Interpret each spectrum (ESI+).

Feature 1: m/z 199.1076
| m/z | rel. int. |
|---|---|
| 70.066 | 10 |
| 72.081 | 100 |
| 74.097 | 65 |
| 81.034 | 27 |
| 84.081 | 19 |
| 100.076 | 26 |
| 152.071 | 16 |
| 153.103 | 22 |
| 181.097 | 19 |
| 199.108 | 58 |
The ion is C9H15N2O3+. Elutes at 0.5 min.
Peak assignments: 70.066: C4H8N+; 72.081: C4H10N+; 74.097: C4H12N+; 81.034: C5H5O+; 84.081: C5H10N+; 100.076: C5H10NO+ (loss of C4H5NO2); 152.071: C8H10NO2+ (loss of CH5NO); 153.103: C8H13N2O+ (loss of CH2O2); 181.097: C9H13N2O2+ (loss of H2O); 199.108: C9H15N2O3+ precursor

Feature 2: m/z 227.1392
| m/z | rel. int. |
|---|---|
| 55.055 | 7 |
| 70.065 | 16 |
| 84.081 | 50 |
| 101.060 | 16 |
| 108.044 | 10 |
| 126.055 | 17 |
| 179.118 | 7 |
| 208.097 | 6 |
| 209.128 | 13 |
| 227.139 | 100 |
The ion is C11H19N2O3+. Elutes at 0.5 min.
Peak assignments: 55.055: C4H7+; 70.065: C4H8N+; 84.081: C5H10N+; 101.060: C5H9O2+; 108.044: C6H6NO+; 126.055: C6H8NO2+; 179.118: C10H15N2O+ (loss of CH4O2); 209.128: C11H17N2O2+ (loss of H2O); 227.139: C11H19N2O3+ precursor

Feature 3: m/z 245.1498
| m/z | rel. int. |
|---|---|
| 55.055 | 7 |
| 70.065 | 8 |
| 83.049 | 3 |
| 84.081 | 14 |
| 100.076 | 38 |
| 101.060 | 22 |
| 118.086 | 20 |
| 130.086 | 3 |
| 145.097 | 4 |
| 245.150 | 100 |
The ion is C11H21N2O4+. Class: Carboxylic acids and derivatives. Elutes at 0.5 min.
Peak assignments: 55.055: C4H7+; 70.065: C4H8N+; 83.049: C5H7O+; 84.081: C5H10N+; 100.076: C5H10NO+; 101.060: C5H9O2+; 118.086: C5H12NO2+; 130.086: C6H12NO2+; 145.097: C6H13N2O2+; 245.150: C11H21N2O4+ precursor

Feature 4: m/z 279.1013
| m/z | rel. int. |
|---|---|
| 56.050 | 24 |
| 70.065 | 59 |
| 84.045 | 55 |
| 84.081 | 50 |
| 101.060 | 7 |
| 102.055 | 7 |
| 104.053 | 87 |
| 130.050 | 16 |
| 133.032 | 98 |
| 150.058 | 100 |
C10H18N2O5S, [M+H]+: gamma-Glutamylmethionine or an isomer (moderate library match). CSCCC(NC(=O)CCC(N)C(=O)O)C(=O)O. Compound class: Carboxylic acids and derivatives. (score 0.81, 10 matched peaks). Elutes at 0.5 min.
Peak assignments: 56.050: C3H6N+; 84.045: C4H6NO+; 102.055: C4H8NO2+; 104.053: C4H10NS+; 130.050: C5H8NO3+; 133.032: C5H9O2S+; 150.058: C5H12NO2S+

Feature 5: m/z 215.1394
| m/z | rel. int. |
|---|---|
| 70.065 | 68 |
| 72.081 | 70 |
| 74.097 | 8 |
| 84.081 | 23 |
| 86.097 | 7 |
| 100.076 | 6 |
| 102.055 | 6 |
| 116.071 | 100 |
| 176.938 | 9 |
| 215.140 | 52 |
The ion is C10H19N2O3+. Class: Carboxylic acids and derivatives. Elutes at 0.5 min.
Peak assignments: 70.065: C4H8N+; 72.081: C4H10N+; 74.097: C4H12N+; 84.081: C5H10N+; 86.097: C5H12N+; 100.076: C5H10NO+; 102.055: C4H8NO2+; 116.071: C5H10NO2+ (loss of C5H9NO); 215.140: C10H19N2O3+ precursor

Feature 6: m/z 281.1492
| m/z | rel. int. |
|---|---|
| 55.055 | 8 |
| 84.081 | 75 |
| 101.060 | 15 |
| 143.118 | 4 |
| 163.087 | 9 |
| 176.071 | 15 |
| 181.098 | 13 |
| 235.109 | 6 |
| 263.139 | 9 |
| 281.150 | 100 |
Ion C14H21N2O4+, likely [M+H]+ of C14H20N2O4; structure open. Elutes at 0.5 min.
Chance of each structure for C14H20N2O4 [M+H]+: 0.31 2-(5-aminopentanoylamino)-3-(4-hydroxyphenyl)propanoic acid, NCCCCC(=O)NC(Cc1ccc(O)cc1)C(=O)O; 0.08 Val-Tyr, CC(C)C(N)C(=O)NC(Cc1ccc(O)cc1)C(=O)O; 0.61 other
Peak assignments: 55.055: C4H7+; 84.081: C5H10N+; 101.060: C5H9O2+; 143.118: C7H15N2O+; 163.087: C9H11N2O+; 176.071: C10H10NO2+; 181.098: C9H13N2O2+; 263.139: C14H19N2O3+ (loss of H2O); 281.150: C14H21N2O4+ precursor

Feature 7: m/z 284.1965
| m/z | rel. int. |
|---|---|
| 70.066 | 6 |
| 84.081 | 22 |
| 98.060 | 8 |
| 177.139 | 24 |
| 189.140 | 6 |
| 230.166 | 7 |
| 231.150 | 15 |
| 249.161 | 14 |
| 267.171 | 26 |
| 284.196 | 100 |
Best ion formula, uncertain: C14H26N3O3+. Elutes at 0.5 min.
Peak assignments: 70.066: C4H8N+; 84.081: C5H10N+; 98.060: C5H8NO+; 177.139: C11H17N2+; 189.140: C12H17N2+ (loss of C2H9NO3); 230.166: C14H20N3+ (loss of 3 H2O); 231.150: C14H19N2O+ (loss of 2 H2O + NH3); 249.161: C14H21N2O2+ (loss of H2O + NH3); 267.171: C14H23N2O3+ (loss of NH3); 284.196: C14H26N3O3+ precursor

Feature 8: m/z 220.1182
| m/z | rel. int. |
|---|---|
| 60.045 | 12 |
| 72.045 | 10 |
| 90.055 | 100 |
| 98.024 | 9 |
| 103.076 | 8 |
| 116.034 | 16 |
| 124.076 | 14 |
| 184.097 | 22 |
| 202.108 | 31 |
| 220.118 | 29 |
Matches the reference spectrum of pantothenic acid. Formula C9H17NO5, ion [M+H]+, structure CC(C)(CO)C(O)C(=O)NCCC(=O)O. Compound class: Organic oxygen compounds / Organooxygen compounds. Elutes at 0.5 min.
Peak assignments: 72.045: C3H6NO+; 90.055: C3H8NO2+; 98.024: C4H4NO2+; 103.076: C5H11O2+ from *C(O)C(C)(C)CO; 116.034: C4H6NO3+ from *C(=O)NCCC(=O)O; 124.076: C7H10NO+ (loss of C2H8O4); 184.097: C9H14NO3+ (loss of 2 H2O); 202.108: C9H16NO4+ (loss of H2O); 220.118: C9H18NO5+ precursor

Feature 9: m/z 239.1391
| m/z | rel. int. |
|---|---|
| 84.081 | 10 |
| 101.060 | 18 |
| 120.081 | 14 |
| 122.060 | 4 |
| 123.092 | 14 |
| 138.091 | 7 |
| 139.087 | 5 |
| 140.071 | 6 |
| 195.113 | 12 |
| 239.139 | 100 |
The ion is C12H19N2O3+. Elutes at 0.5 min.
Peak assignments: 84.081: C5H10N+; 101.060: C5H9O2+; 120.081: C8H10N+; 122.060: C7H8NO+; 123.092: C7H11N2+; 138.091: C8H12NO+; 139.087: C7H11N2O+; 140.071: C7H10NO2+ (loss of C5H9NO); 195.113: C10H15N2O2+ (loss of C2H4O); 239.139: C12H19N2O3+ precursor

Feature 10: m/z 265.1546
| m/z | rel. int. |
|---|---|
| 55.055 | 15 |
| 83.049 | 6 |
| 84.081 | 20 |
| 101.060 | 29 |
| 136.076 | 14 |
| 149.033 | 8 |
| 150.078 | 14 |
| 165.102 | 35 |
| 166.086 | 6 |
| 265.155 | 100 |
The ion is C14H21N2O3+. Elutes at 0.5 min.
Peak assignments: 55.055: C4H7+; 83.049: C5H7O+; 84.081: C5H10N+; 101.060: C5H9O2+; 136.076: C8H10NO+; 165.102: C9H13N2O+; 166.086: C9H12NO2+ (loss of C5H9NO); 265.155: C14H21N2O3+ precursor

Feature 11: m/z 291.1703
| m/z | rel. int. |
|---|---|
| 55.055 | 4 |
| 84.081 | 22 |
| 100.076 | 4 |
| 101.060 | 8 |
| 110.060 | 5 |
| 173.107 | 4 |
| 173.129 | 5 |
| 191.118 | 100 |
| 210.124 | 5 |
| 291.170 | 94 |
Best ion formula, uncertain: C16H23N2O3+. Elutes at 0.5 min.
Peak assignments: 55.055: C4H7+; 84.081: C5H10N+; 101.060: C5H9O2+; 110.060: C6H8NO+; 173.107: C11H13N2+; 173.129: C8H17N2O2+; 191.118: C11H15N2O+; 291.170: C16H23N2O3+ precursor

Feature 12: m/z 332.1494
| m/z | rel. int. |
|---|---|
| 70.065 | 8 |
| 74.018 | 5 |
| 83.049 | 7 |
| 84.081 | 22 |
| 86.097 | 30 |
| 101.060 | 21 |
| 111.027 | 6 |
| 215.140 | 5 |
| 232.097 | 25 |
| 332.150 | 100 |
Best ion formula, uncertain: C18H22NO5+. Another ion of the same compound would help confirm this. Elutes at 0.5 min.
Peak assignments: 83.049: C5H7O+; 101.060: C5H9O2+; 232.097: C13H14NO3+; 332.150: C18H22NO5+ precursor

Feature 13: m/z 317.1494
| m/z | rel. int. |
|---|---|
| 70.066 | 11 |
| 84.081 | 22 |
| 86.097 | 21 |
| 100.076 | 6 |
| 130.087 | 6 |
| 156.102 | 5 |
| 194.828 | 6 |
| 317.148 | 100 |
Ion C17H21N2O4+; neutral C17H20N2O4, RDBE 9; structure open. Elutes at 0.5 min.
Peak assignments: 70.066: C4H8N+; 84.081: C5H10N+; 86.097: C5H12N+; 100.076: C5H10NO+; 130.087: C6H12NO2+; 156.102: C8H14NO2+; 317.148: C17H21N2O4+ precursor

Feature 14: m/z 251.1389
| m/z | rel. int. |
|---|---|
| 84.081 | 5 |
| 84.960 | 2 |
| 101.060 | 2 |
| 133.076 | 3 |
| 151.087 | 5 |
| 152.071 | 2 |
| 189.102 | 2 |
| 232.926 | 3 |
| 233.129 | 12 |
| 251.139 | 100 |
The ion is C13H19N2O3+. Elutes at 0.6 min.
Peak assignments: 84.081: C5H10N+; 101.060: C5H9O2+; 133.076: C8H9N2+; 151.087: C8H11N2O+; 152.071: C8H10NO2+ (loss of C5H9NO); 189.102: C11H13N2O+ (loss of C2H6O2); 233.129: C13H17N2O2+ (loss of H2O); 251.139: C13H19N2O3+ precursor

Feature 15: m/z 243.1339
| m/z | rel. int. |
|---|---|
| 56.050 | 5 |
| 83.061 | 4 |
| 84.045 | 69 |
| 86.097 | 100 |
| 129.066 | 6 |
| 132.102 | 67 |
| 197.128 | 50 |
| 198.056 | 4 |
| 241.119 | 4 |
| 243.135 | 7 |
The ion is C11H19N2O4+. Class: Carboxylic acids and derivatives. Elutes at 0.6 min.
Peak assignments: 56.050: C3H6N+; 84.045: C4H6NO+; 86.097: C5H12N+; 129.066: C5H9N2O2+; 132.102: C6H14NO2+; 197.128: C10H17N2O2+ (loss of CH2O2); 243.135: C11H19N2O4+ precursor

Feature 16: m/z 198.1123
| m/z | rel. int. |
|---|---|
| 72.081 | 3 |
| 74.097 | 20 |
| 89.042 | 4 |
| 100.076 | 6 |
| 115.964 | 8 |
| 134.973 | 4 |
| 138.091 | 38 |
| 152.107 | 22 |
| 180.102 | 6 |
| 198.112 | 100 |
The ion is C10H16NO3+. Elutes at 0.6 min.
Peak assignments: 72.081: C4H10N+; 74.097: C4H12N+; 100.076: C5H10NO+ (loss of C5H6O2); 138.091: C8H12NO+ (loss of C2H4O2); 152.107: C9H14NO+ (loss of CH2O2); 180.102: C10H14NO2+ (loss of H2O); 198.112: C10H16NO3+ precursor

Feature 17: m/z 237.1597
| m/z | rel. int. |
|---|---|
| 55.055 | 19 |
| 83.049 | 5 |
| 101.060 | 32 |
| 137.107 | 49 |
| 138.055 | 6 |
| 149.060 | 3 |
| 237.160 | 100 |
The ion is C13H21N2O2+. Elutes at 0.8 min.
Peak assignments: 55.055: C4H7+; 83.049: C5H7O+; 101.060: C5H9O2+; 137.107: C8H13N2+; 138.055: C7H8NO2+ (loss of C6H13N); 149.060: C9H9O2+ (loss of C4H12N2); 237.160: C13H21N2O2+ precursor

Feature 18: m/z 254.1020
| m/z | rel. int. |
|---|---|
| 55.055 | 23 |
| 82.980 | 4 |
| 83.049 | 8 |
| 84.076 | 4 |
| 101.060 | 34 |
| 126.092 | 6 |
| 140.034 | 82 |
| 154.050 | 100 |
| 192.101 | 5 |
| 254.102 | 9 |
The ion is C12H16NO5+. Class: Pyridines and derivatives. Elutes at 0.9 min.
Peak assignments: 55.055: C4H7+; 83.049: C5H7O+; 101.060: C5H9O2+; 126.092: C7H12NO+; 140.034: C6H6NO3+; 154.050: C7H8NO3+; 254.102: C12H16NO5+ precursor

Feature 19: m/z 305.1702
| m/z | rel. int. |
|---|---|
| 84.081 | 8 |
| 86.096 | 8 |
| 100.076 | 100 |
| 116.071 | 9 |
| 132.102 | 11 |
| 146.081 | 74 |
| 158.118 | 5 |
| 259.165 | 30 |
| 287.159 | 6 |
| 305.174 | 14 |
Ion C13H25N2O6+, likely [M+H]+ of C13H24N2O6; structure open. Class: Carboxylic acids and derivatives. Elutes at 1.0 min.
Chance of each structure for C13H24N2O6 [M+H]+: 0.05 CCC(C)C(NC(=O)C(NC(C)C(=O)O)C(C)O)C(=O)O (in silico); 0.05 CCC(C)C(NC(=O)C(C)NC(C(=O)O)C(C)O)C(=O)O (in silico); 0.90 other
Peak assignments: 84.081: C5H10N+; 86.096: C5H12N+; 100.076: C5H10NO+; 116.071: C5H10NO2+; 132.102: C6H14NO2+; 146.081: C6H12NO3+; 158.118: C8H16NO2+; 259.165: C12H23N2O4+ (loss of CH2O2); 287.159: C13H23N2O5+ (loss of H2O); 305.174: C13H25N2O6+ precursor

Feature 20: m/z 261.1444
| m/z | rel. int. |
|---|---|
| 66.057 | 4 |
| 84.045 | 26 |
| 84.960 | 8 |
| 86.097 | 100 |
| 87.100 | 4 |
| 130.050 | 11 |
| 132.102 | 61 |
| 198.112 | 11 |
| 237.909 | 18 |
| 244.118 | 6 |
[M+H]+, C11H20N2O5, CC(C)CC(NC(=O)CCC(N)C(=O)O)C(=O)O, gamma-Glutamylleucine [level 2] A positional isomer or stereoisomer could give the same spectrum. Belongs to Carboxylic acids and derivatives. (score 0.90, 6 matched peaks). Elutes at 1.1 min.
Peak assignments: 84.045: C4H6NO+; 86.097: C5H12N+; 130.050: C5H8NO3+; 132.102: C6H14NO2+; 198.112: C10H16NO3+ (loss of CH5NO2); 244.118: C11H18NO5+ (loss of NH3)

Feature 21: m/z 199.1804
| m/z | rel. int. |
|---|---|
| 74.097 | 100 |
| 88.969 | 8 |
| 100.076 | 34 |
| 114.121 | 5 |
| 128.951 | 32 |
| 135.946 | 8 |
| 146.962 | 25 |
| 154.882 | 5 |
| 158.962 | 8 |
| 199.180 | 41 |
Ion C11H23N2O+, likely [M+H]+ of C11H22N2O; structure open. Class: Organic carbonic acids and derivatives. Elutes at 1.4 min.
Chance of each structure for C11H22N2O [M+H]+: 0.18 3-cyclohexyl-1,1-diethylurea, CCN(CC)C(=O)NC1CCCCC1; 0.82 other
Peak assignments: 74.097: C4H12N+; 100.076: C5H10NO+ (loss of C6H13N); 199.180: C11H23N2O+ precursor

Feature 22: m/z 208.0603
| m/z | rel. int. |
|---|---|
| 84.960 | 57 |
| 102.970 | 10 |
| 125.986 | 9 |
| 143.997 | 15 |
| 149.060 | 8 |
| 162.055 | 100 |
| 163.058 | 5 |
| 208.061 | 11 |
Ion C10H10NO4+, likely [M+H]+ of C10H9NO4; structure open. Elutes at 1.5 min.
Chance of each structure for C10H9NO4 [M+H]+: 0.09 2-(6-hydroxy-2-oxo-1,3-dihydroindol-3-yl)acetic acid, O=C(O)CC1C(=O)Nc2cc(O)ccc21; 0.06 2-(7-hydroxy-2-oxo-1,3-dihydroindol-3-yl)acetic acid, O=C(O)CC1C(=O)Nc2c(O)cccc21; 0.04 2-(5-hydroxy-2-oxo-1,3-dihydroindol-3-yl)acetic acid, O=C(O)CC1C(=O)Nc2ccc(O)cc21 (in silico); 0.03 2-(5,6-dihydroxy-1H-indol-3-yl)acetic acid, O=C(O)Cc1c[nH]c2cc(O)c(O)cc12; 0.78 other
Peak assignments: 149.060: C9H9O2+ (loss of CHNO2); 162.055: C9H8NO2+ (loss of CH2O2); 208.061: C10H10NO4+ precursor

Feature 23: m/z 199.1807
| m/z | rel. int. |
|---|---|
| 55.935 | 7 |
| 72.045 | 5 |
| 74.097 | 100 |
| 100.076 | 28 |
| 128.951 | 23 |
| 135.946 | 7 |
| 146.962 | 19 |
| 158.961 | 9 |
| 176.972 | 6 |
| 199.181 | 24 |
Ion C11H23N2O+, likely [M+H]+ of C11H22N2O; structure open. Class: Organic carbonic acids and derivatives. Elutes at 2.0 min.
Chance of each structure for C11H22N2O [M+H]+: 0.18 3-cyclohexyl-1,1-diethylurea, CCN(CC)C(=O)NC1CCCCC1; 0.82 other
Peak assignments: 72.045: C3H6NO+; 74.097: C4H12N+; 100.076: C5H10NO+ (loss of C6H13N); 199.181: C11H23N2O+ precursor

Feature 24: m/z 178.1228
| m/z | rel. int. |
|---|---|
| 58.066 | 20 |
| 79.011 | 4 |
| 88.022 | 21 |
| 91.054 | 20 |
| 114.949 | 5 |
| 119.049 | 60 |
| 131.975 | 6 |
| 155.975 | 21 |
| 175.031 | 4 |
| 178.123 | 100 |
The ion is C11H16NO+. Elutes at 2.1 min.
Chance of each structure for C11H16NO [M]+: 0.23 trimethyl(phenacyl)azanium, C[N+](C)(C)CC(=O)c1ccccc1; 0.18 (3-formylphenyl)methyl-trimethylazanium, C[N+](C)(C)Cc1cccc(C=O)c1; 0.17 (2-formylphenyl)methyl-trimethylazanium, C[N+](C)(C)Cc1ccccc1C=O; 0.04 (4-formylphenyl)methyl-trimethylazanium, C[N+](C)(C)Cc1ccc(C=O)cc1; 0.38 other
Peak assignments: 58.066: C3H8N+; 91.054: C7H7+ (loss of C4H9NO); 119.049: C8H7O+ (loss of C3H9N); 178.123: C11H16NO+ precursor

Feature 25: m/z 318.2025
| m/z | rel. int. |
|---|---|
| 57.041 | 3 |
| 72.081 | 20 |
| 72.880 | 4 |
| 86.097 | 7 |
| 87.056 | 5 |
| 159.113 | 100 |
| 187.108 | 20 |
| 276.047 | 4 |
Ion C14H28N3O5+, likely [M+H]+ of C14H27N3O5; structure open. Class: Carboxylic acids and derivatives. Elutes at 2.1 min.
Chance of each structure for C14H27N3O5 [M+H]+: 0.15 Ser-Val-Leu, CC(C)CC(NC(=O)C(NC(=O)C(N)CO)C(C)C)C(=O)O; 0.12 Ser-Val-Ile, CCC(C)C(NC(=O)C(NC(=O)C(N)CO)C(C)C)C(=O)O; 0.73 other
Peak assignments: 72.081: C4H10N+; 86.097: C5H12N+; 87.056: C3H7N2O+; 159.113: C7H15N2O2+; 187.108: C8H15N2O3+

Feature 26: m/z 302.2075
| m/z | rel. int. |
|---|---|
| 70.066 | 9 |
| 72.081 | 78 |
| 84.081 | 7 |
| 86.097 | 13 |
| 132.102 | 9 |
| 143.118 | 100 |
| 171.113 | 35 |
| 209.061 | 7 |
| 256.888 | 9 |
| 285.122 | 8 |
Ion C14H28N3O4+, likely [M+H]+ of C14H27N3O4; structure open. Elutes at 2.1 min.
Chance of each structure for C14H27N3O4 [M+H]+: 0.17 Ala-Val-Ile, CCC(C)C(NC(=O)C(NC(=O)C(C)N)C(C)C)C(=O)O; 0.12 Ala-Val-Leu, CC(C)CC(NC(=O)C(NC(=O)C(C)N)C(C)C)C(=O)O; 0.71 other
Peak assignments: 70.066: C4H8N+; 72.081: C4H10N+; 84.081: C5H10N+; 86.097: C5H12N+; 132.102: C6H14NO2+; 143.118: C7H15N2O+; 171.113: C8H15N2O2+

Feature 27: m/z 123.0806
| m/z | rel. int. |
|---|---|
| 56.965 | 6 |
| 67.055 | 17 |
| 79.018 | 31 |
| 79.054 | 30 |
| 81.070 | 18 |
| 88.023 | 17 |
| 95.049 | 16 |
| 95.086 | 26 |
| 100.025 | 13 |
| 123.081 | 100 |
Ion C8H11O+, likely [M+H]+ of C8H10O; structure open. Elutes at 2.1 min.
Peak assignments: 67.055: C5H7+ (loss of C3H4O); 79.018: C5H3O+ (loss of C3H8); 79.054: C6H7+ (loss of C2H4O); 81.070: C6H9+ (loss of C2H2O); 95.049: C6H7O+ (loss of C2H4); 95.086: C7H11+ (loss of CO); 123.081: C8H11O+ precursor

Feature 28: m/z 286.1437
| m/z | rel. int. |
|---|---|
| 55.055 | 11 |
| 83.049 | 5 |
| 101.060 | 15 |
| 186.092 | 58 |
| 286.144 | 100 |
The ion is C17H20NO3+. Elutes at 2.2 min.
Peak assignments: 55.055: C4H7+; 83.049: C5H7O+; 101.060: C5H9O2+; 186.092: C12H12NO+; 286.144: C17H20NO3+ precursor

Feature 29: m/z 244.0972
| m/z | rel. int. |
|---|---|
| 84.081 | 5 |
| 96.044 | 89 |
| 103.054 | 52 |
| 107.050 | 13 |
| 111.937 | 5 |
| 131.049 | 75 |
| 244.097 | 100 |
The ion is C14H14NO3+. Class: Phenylpropanoic acids. Elutes at 2.2 min.
Chance of each structure for C14H14NO3 [M]+: 0.30 2-(3-hydroxypyridin-1-ium-1-yl)-3-phenylpropanoate, O=C(O)C(Cc1ccccc1)[n+]1cccc(O)c1; 0.70 other
Peak assignments: 96.044: C5H6NO+; 103.054: C8H7+; 107.050: C7H7O+; 131.049: C9H7O+; 244.097: C14H14NO3+ precursor

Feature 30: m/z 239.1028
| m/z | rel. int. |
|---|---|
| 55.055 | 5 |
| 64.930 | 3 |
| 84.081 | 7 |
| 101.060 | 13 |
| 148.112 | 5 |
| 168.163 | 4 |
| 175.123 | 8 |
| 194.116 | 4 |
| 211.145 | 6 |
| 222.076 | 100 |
The ion is C11H15N2O4+. Elutes at 2.3 min.
Peak assignments: 55.055: C4H7+; 84.081: C5H10N+; 101.060: C5H9O2+; 148.112: C10H14N+ (loss of CHNO4); 222.076: C11H12NO4+ (loss of NH3)

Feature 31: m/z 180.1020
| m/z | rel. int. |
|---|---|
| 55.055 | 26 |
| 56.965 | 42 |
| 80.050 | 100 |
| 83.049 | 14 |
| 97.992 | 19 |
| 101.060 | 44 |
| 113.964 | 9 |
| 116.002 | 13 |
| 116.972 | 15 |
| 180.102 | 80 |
The ion is C10H14NO2+. Elutes at 2.3 min.
Chance of each structure for C10H14NO2 [M]+: 0.29 carboxybutylpyridinium, O=C(O)CCCC[n+]1ccccc1; 0.71 other
Peak assignments: 55.055: C4H7+; 80.050: C5H6N+; 83.049: C5H7O+ (loss of C5H7NO); 101.060: C5H9O2+ (loss of C5H5N); 180.102: C10H14NO2+ precursor

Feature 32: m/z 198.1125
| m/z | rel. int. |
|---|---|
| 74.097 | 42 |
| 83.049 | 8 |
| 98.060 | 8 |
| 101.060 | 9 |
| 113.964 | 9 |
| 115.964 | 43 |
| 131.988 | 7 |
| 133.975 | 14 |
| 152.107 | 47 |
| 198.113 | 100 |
The ion is C10H16NO3+. Elutes at 2.3 min.
Chance of each structure for C10H15NO3 [M+H]+: 0.09 2-[(3,3-dimethyl-5-oxocyclohexylidene)amino]acetic acid, CC1(C)CC(=O)CC(=NCC(=O)O)C1; 0.07 2-[(5,5-dimethyl-3-oxocyclohexen-1-yl)amino]acetic acid, CC1(C)CC(=O)C=C(NCC(=O)O)C1; 0.84 other
Peak assignments: 74.097: C4H12N+; 83.049: C5H7O+; 98.060: C5H8NO+; 101.060: C5H9O2+ (loss of C5H7NO); 152.107: C9H14NO+ (loss of CH2O2); 198.113: C10H16NO3+ precursor

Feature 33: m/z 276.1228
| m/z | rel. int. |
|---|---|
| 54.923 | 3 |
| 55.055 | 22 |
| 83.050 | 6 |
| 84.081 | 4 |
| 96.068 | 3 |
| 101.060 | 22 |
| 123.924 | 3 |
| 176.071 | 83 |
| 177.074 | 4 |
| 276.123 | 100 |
The ion is C15H18NO4+. Elutes at 2.3 min.
Peak assignments: 55.055: C4H7+; 83.050: C5H7O+; 84.081: C5H10N+; 101.060: C5H9O2+; 176.071: C10H10NO2+; 276.123: C15H18NO4+ precursor

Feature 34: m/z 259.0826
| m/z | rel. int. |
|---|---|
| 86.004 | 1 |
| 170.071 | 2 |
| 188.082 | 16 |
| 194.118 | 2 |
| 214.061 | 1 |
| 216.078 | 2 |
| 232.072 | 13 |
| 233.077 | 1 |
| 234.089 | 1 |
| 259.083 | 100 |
Ion C12H11N4O3+, likely [M+H]+ of C12H10N4O3; structure open. Class: Pteridines and derivatives. Elutes at 2.4 min.
Chance of each structure for C12H10N4O3 [M+H]+: 0.10 8-methoxy-7-methyl-1H-benzo[g]pteridine-2,4-dione, COc1cc2nc3[nH]c(=O)[nH]c(=O)c3nc2cc1C; 0.07 11-hydroxylumichrome, Cc1cc2nc3[nH]c(=O)[nH]c(=O)c3nc2cc1CO; 0.83 other
Peak assignments: 170.071: C10H8N3+ (loss of C2H3NO3); 188.082: C10H10N3O+ (loss of C2HNO2); 214.061: C11H8N3O2+ (loss of CH3NO); 216.078: C11H10N3O2+ (loss of HNCO); 232.072: C11H10N3O3+ (loss of HCN); 259.083: C12H11N4O3+ precursor

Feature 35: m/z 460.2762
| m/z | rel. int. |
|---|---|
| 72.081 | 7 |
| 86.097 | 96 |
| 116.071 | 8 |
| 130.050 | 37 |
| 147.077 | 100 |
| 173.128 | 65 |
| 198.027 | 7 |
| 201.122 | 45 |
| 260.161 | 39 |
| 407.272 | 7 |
Ion C20H38N5O7+, likely [M+H]+ of C20H37N5O7; structure open. Elutes at 2.4 min.
Peak assignments: 72.081: C4H10N+; 86.097: C5H12N+; 116.071: C5H10NO2+; 130.050: C5H8NO3+; 147.077: C5H11N2O3+; 173.128: C8H17N2O2+; 260.161: C11H22N3O4+

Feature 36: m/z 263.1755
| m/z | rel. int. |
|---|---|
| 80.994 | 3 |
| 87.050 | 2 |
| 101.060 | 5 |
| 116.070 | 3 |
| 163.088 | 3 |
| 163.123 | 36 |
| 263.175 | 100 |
The ion is C15H23N2O2+. Elutes at 2.4 min.
Chance of each structure: 0.10 CN1CCCC1c1ccc[n+](CCCCC(=O)O)c1 as [M]+ (in silico); 0.05 5-hydroxy-1-(4-phenylpiperazin-1-yl)pentan-1-one, O=C(CCCCO)N1CCN(c2ccccc2)CC1 as [M+H]+; 0.03 O=C(CCCCO)N1CCCCC1c1cccnc1 as [M+H]+ (in silico); 0.82 other
Peak assignments: 101.060: C5H9O2+; 116.070: C5H10NO2+; 163.088: C9H11N2O+; 163.123: C10H15N2+; 263.175: C15H23N2O2+ precursor

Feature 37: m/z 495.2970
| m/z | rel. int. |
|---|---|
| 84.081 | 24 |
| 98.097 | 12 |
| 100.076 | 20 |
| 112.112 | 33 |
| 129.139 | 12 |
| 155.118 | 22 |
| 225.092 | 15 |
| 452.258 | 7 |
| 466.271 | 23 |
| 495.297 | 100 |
Ion C28H39N4O4+, likely [M+H]+ of C28H38N4O4; structure open. Elutes at 2.5 min.
Chance of each structure for C28H38N4O4 [M+H]+: 0.13 O=C1CC2NCCCNCCCCN(CCCN1)C(=O)CCc1ccc(O)c(c1)Oc1ccc2cc1 (in silico); 0.03 O=C1CC(c2ccc(O)cc2)NCCCNCCCCN(C(=O)C=Cc2ccc(O)cc2)CCCN1; 0.84 other
Peak assignments: 84.081: C5H10N+; 98.097: C6H12N+; 100.076: C5H10NO+; 112.112: C7H14N+; 129.139: C7H17N2+; 155.118: C8H15N2O+; 225.092: C15H13O2+; 466.271: C27H36N3O4+ (loss of CH3N); 495.297: C28H39N4O4+ precursor

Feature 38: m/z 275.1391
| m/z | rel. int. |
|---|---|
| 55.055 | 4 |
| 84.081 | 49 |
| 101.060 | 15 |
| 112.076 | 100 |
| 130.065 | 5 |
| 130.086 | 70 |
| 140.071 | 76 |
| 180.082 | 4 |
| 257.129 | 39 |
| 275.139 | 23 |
Ion C15H19N2O3+, likely [M+H]+ of C15H18N2O3; structure open. Elutes at 2.5 min.
Chance of each structure for C15H18N2O3 [M+H]+: 0.10 O=C(O)CCCCNCC(=O)c1c[nH]c2ccccc12 (in silico); 0.90 other
Peak assignments: 55.055: C4H7+; 84.081: C5H10N+; 101.060: C5H9O2+; 112.076: C6H10NO+; 130.065: C9H8N+; 130.086: C6H12NO2+; 140.071: C7H10NO2+; 180.082: C13H10N+ (loss of C2H9NO3); 257.129: C15H17N2O2+ (loss of H2O); 275.139: C15H19N2O3+ precursor

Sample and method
Source: Rattus norvegicus
Instrument: Q Exactive
Preparation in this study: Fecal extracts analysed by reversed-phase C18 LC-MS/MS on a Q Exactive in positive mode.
This injection: treatment: control diet; material: feces
Data set: ONR Primary - Rat - fecal
Repository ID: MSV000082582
